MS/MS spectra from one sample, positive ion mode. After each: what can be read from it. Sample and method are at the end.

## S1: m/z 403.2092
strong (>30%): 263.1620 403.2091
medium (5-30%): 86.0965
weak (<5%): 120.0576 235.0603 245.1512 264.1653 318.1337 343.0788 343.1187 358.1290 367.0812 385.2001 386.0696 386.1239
No annotation. tR 3.6 min.

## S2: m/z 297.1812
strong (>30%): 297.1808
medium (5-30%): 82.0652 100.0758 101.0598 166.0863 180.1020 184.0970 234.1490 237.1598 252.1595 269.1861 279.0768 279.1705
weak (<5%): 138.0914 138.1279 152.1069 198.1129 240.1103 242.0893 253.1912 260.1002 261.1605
Ion C15H25N2O4+; neutral C15H24N2O4, RDBE 5; structure open. tR 3.6 min.
Peak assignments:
  82.0652 = C5H8N+
  100.0758 = C5H10NO+
  101.0598 = C5H9O2+
  138.0914 = C8H12NO+
  138.1279 = C9H16N+
  152.1069 = C9H14NO+
  166.0863 = C9H12NO2+
  180.1020 = C10H14NO2+
  184.0970 = C9H14NO3+
  198.1129 = C10H16NO3+ loss of C5H9NO
  234.1490 = C14H20NO2+ loss of CH5NO2
  237.1598 = C13H21N2O2+ loss of C2H4O2
  240.1103 = C11H16N2O4+•
  252.1595 = C14H22NO3+ loss of CH3NO
  253.1912 = C14H25N2O2+ loss of CO2
  261.1605 = C15H21N2O2+ loss of 2 H2O
  269.1861 = C14H25N2O3+ loss of CO
  279.1705 = C15H23N2O3+ loss of H2O
  297.1808 = C15H25N2O4+ (precursor)

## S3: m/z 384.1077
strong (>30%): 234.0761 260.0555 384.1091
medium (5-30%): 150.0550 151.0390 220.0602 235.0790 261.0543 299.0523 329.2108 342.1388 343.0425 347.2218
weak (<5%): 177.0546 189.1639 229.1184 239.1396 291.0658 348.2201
Likely formula C20H17NO7 ([M+H]+, ion C20H18NO7+). tR 3.6 min.
Peak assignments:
  150.0550 = C8H8NO2+
  151.0390 = C8H7O3+
  177.0546 = C10H9O3+
  220.0602 = C11H10NO4+
  234.0761 = C12H12NO4+
  260.0555 = C13H10NO5+
  261.0543 = C17H9O3+
  291.0658 = C18H11O4+ loss of C2H7NO3
  384.1091 = C20H18NO7+ (precursor)

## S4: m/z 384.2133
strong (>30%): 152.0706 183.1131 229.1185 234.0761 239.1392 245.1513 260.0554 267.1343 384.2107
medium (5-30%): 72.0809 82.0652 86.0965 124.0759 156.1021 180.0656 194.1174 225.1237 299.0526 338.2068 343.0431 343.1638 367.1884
Likely formula C18H29N3O6 ([M+H]+, ion C18H30N3O6+). tR 3.7 min.
Peak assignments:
  72.0809 = C4H10N+
  82.0652 = C5H8N+
  86.0965 = C5H12N+
  124.0759 = C7H10NO+
  152.0706 = C8H10NO2+
  156.1021 = C8H14NO2+
  180.0656 = C9H10NO3+
  183.1131 = C9H15N2O2+
  194.1174 = C11H16NO2+
  225.1237 = C11H17N2O3+
  229.1185 = C10H17N2O4+
  239.1392 = C12H19N2O3+
  245.1513 = C14H19N3O+•
  267.1343 = C13H19N2O4+
  338.2068 = C17H28N3O4+ loss of CH2O2
  384.2107 = C18H30N3O6+ (precursor)

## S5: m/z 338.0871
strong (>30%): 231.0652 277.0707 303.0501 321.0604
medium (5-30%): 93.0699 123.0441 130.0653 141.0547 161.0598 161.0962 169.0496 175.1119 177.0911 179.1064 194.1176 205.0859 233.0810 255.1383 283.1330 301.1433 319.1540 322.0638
Composition C15H16NO8+; not identified further. tR 3.8 min.
Peak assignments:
  93.0699 = C7H9+
  123.0441 = C7H7O2+
  141.0547 = C7H9O3+
  161.0598 = C10H9O2+
  161.0962 = C11H13O+
  169.0496 = C8H9O4+
  175.1119 = C12H15O+
  177.0911 = C11H13O2+
  205.0859 = C12H13O3+
  231.0652 = C13H11O4+
  233.0810 = C13H13O4+
  277.0707 = C14H13O6+ loss of CH3NO2
  303.0501 = C15H11O7+ loss of H2O + NH3
  321.0604 = C15H13O8+ loss of NH3

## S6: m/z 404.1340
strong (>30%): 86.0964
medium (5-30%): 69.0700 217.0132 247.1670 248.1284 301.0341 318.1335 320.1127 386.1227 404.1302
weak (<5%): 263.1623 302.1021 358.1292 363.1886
Likely formula C20H21NO8 ([M+H]+, ion C20H22NO8+). tR 3.8 min.
Peak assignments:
  69.0700 = C5H9+
  86.0964 = C5H12N+
  248.1284 = C14H18NO3+
  301.0341 = C15H9O7+
  302.1021 = C16H16NO5+
  318.1335 = C17H20NO5+ loss of C3H2O3
  320.1127 = C16H18NO6+ loss of C4H4O2
  358.1292 = C19H20NO6+ loss of CH2O2
  386.1227 = C20H20NO7+ loss of H2O
  404.1302 = C20H22NO8+ (precursor)

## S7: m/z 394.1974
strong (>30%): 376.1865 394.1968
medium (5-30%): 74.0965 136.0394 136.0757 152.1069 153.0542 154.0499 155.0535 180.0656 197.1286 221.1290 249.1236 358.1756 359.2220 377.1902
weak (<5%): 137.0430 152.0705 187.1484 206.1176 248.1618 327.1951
Ion formula probably C19H28N3O6+. tR 3.8 min.
Peak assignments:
  74.0965 = C4H12N+
  136.0394 = C7H6NO2+
  136.0757 = C8H10NO+
  152.0705 = C8H10NO2+
  152.1069 = C9H14NO+
  153.0542 = C8H9O3+
  154.0499 = C7H8NO3+
  180.0656 = C9H10NO3+
  187.1484 = C14H19+
  197.1286 = C10H17N2O2+
  206.1176 = C12H16NO2+
  221.1290 = C12H17N2O2+
  249.1236 = C13H17N2O3+
  358.1756 = C19H24N3O4+ loss of 2 H2O
  376.1865 = C19H26N3O5+ loss of H2O
  394.1968 = C19H28N3O6+ (precursor)

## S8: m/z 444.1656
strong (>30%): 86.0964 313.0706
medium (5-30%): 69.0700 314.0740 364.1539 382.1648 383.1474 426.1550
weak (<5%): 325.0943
Likely formula C23H25NO8 ([M+H]+, ion C23H26NO8+). tR 3.8 min.
Peak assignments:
  69.0700 = C5H9+
  86.0964 = C5H12N+
  313.0706 = C17H13O6+
  364.1539 = C22H22NO4+ loss of CH4O4
  382.1648 = C22H24NO5+ loss of CH2O3
  426.1550 = C23H24NO7+ loss of H2O

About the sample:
Species: Alternaria
Instrument: Q Exactive
Time: 3 weeks
Extract: ethyl acetate
Material: fungal culture extract
Method: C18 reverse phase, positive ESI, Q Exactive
Study: Chemical and Genetic Fungal Diversity
Tags: LCMS, ALTERNARIA
